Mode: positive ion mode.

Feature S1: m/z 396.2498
396.2488|100.0 C20H34N3O5+ (precursor)
110.0713|30.1 C5H8N3+
350.2434|21.0 C19H32N3O3+ loss of CH2O2
156.0765|18.0 C6H10N3O2+
351.2449|6.8
87.0442|5.7 C4H7O2+
112.0868|2.9 C5H10N3+
95.0604|2.8 C5H7N2+
86.0966|2.6 C5H12N+
70.0654|2.0 C4H8N+
120.0808|2.0 C8H10N+
91.9262|1.7
73.8936|1.4
Assignment: Ion C20H34N3O5+, likely [M+H]+ of C20H33N3O5; structure open. Class: Carboxylic acids and derivatives. Elutes at 174 s.
Ranked candidates for C20H33N3O5 [M+H]+: 0.20 O=C(O)CCCCCCCCCCCCC(=O)NC(Cc1cnc[nH]1)C(=O)O (in silico); 0.80 not listed

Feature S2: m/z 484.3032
484.3011|100.0 C24H42N3O7+ (precursor)
110.0712|54.1 C5H8N3+
156.0768|17.0 C6H10N3O2+
438.2979|16.3 C23H40N3O5+ loss of CH2O2
86.0965|15.6 C5H12N+
70.0655|13.0 C4H8N+
120.0806|10.2 C8H10N+
95.0602|3.8 C5H7N2+
420.2842|3.1 C23H38N3O4+ loss of CH2O2 + H2O
112.0867|3.0 C5H10N3+
84.0442|3.0 C4H6NO+
60.0447|2.8 C2H6NO+
95.0854|2.7 C7H11+
466.2934|2.6 C24H40N3O6+ loss of H2O
102.0549|2.6 C4H8NO2+
291.0722|2.5
83.0608|2.5 C4H7N2+
187.1453|2.3 C9H19N2O2+
199.1461|2.2
71.0348|2.0
Assignment: Ion C24H42N3O7+, likely [M+H]+ of C24H41N3O7; structure open. Class: Carboxylic acids and derivatives. Elutes at 174 s.
Ranked candidates for C24H41N3O7 [M+H]+: 0.11 CC(CCCCCCCCCC(=O)NC(Cc1cnc[nH]1)C(=O)O)OC1OC(C)C(O)CC1O (in silico); 0.89 not listed

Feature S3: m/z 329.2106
329.2120|100.0 C21H29O3+ (precursor)
311.1998|77.7 C21H27O2+ loss of H2O
159.1169|45.7 C12H15+
145.1013|43.9 C11H13+
147.1168|35.1 C11H15+
105.0698|29.1 C8H9+
173.1328|28.3 C13H17+
265.1943|26.3 C20H25+ loss of CH2O2 + H2O
191.1064|23.5
253.1947|21.2
121.1009|20.8 C9H13+
107.0855|19.7 C8H11+
312.2035|19.7
81.0699|19.3 C6H9+
95.0853|18.8 C7H11+
227.1276|18.4
163.1120|17.0
119.0854|16.3 C9H11+
171.1165|15.9 C13H15+
131.0852|15.8 C10H11+
83.0856|15.1
117.0699|15.0 C9H9+
251.1798|14.0
254.2023|13.4
151.0758|13.4
183.1174|13.0 C14H15+
91.0545|13.0 C7H7+
143.0859|13.0 C11H11+
161.1332|12.9 C12H17+
157.1016|12.7 C12H13+
293.1911|12.5 C21H25O+ loss of 2 H2O
109.1016|12.1 C8H13+
93.0700|12.1 C7H9+
185.1330|11.7 C14H17+
283.2062|11.7
133.1017|10.7 C10H13+
Assignment: Level 3: related to the [M+H-H2O]+ ion of Gitoxigenin, CC12CCC(O)CC1CCC1C2CCC2(C)C(C3=CC(=O)OC3)C(O)CC12O, with -C2H4O (-44.0262 Da). That gives C21H29O3+. The formula is firmer than the structure. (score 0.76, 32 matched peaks). Elutes at 175 s.

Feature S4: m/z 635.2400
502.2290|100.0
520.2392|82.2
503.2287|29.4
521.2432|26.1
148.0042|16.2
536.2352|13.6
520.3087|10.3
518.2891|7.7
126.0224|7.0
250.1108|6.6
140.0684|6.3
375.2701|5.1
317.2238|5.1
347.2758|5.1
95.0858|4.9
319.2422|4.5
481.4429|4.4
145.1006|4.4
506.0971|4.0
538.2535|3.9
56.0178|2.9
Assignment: Not annotated. Elutes at 209 s.

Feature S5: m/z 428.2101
165.0910|100.0 C10H13O2+
166.0943|11.5
276.1258|10.0 C12H22NO4S+
123.1167|5.3 C9H15+
126.0218|4.4 C2H8NO3S+
109.1015|3.3
151.1118|2.5
206.0482|2.3
137.0595|2.1
264.1265|2.0
Assignment: Ion C21H34NO6S+, likely [M+H]+ of C21H33NO6S; structure open. Elutes at 213 s.
Ranked candidates for C21H33NO6S [M+H]+: 0.23 Cc1c(C)c2c(c(C)c1O)CCC(C)(CCCC(C)C(=O)NCCS(=O)(=O)O)O2 (in silico); 0.77 not listed

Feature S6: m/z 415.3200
415.3211|100.0 C27H43O3+ (precursor)
109.1010|42.0 C8H13+
95.0855|41.9 C7H11+
81.0701|41.7 C6H9+
397.3123|40.3 C27H41O2+ loss of H2O
107.0855|29.9 C8H11+
133.1010|29.6 C10H13+
147.1166|29.2 C11H15+
161.1323|27.7 C12H17+
217.1595|26.8
119.0852|26.8 C9H11+
229.1583|25.2 C16H21O+
93.0699|24.9 C7H9+
105.0699|23.7 C8H9+
67.0545|22.0 C5H7+
159.1167|21.7 C12H15+
173.1321|21.4 C13H17+
121.1012|21.0 C9H13+
145.1005|21.0 C11H13+
271.2070|13.6
227.1802|13.5 C17H23+
149.1322|13.4 C11H17+
187.1475|12.7 C14H19+
379.2982|12.6
305.2455|11.8
263.1623|10.9
115.0751|10.4
199.1481|10.4 C15H19+
157.1008|10.2 C12H13+
163.1115|10.1
131.0854|9.9 C10H11+
197.1319|9.7 C15H17+
123.1161|9.4 C9H15+
123.0807|9.1
213.1642|8.9 C16H21+
163.1473|8.8 C12H19+
Assignment: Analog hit: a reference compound | CCOC(=O)CCC(C)C1CCC2C3CCC4CC(O)CCC4(C)C3CC(O)C12C | [M+H-H2O]+ | delta +12.0000 | +C. That gives C27H43O3+. The formula is firmer than the structure. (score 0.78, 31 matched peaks). Elutes at 218 s.

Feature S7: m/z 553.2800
473.3230|100.0 C27H46NaO5+ loss of SO3
455.3130|71.7 C27H44NaO4+ loss of H2O4S
474.3272|33.9
456.3140|23.0
107.0854|6.1 C8H11+
513.3174|5.4
147.1163|5.3 C11H15+
126.0218|5.3
109.1010|5.1 C8H13+
157.1016|4.7 C12H13+
137.0961|3.9
95.0857|3.8
93.0701|3.8
140.0683|3.8
135.1173|3.7
159.1165|3.7
133.1009|3.6
171.1170|3.6
121.1007|3.5
381.3154|3.4
185.1334|3.4
173.1319|3.4
145.1011|3.3
264.9279|3.3
Assignment: Ion C27H46NaO8S+, likely [M+Na]+ of C27H46O8S; structure open. Class: Steroids and steroid derivatives. Elutes at 224 s.

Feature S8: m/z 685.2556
315.1335|100.0
180.1018|75.0
303.1687|37.0
166.0862|31.0
316.1373|19.6
480.2137|7.1
291.1678|6.7
606.1185|5.6
313.1173|5.1
303.9024|5.0
60.0362|4.6
74.8783|4.5
57.9847|4.4
188.1480|4.2 C10H22NS+
Assignment: C36H40F3N2O6S+ fits the precursor and fragments; [M+H]+ of C36H39F3N2O6S. Structure not assigned. Elutes at 225 s.

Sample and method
Species: Mus musculus
Instrument: Q Exactive
Preparation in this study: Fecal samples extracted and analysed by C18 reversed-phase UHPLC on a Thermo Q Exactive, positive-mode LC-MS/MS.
Treatment: sleep disruption
Time: before sleep disruption
Latitude and longitude as deposited: 42.06 N, 87.67 W
Medium: high-fat diet
Strain: C57BL/6N
Method: C18 RP UHPLC, Q Exactive, positive mode
Material: feces
Dataset: ONR MouseStudy
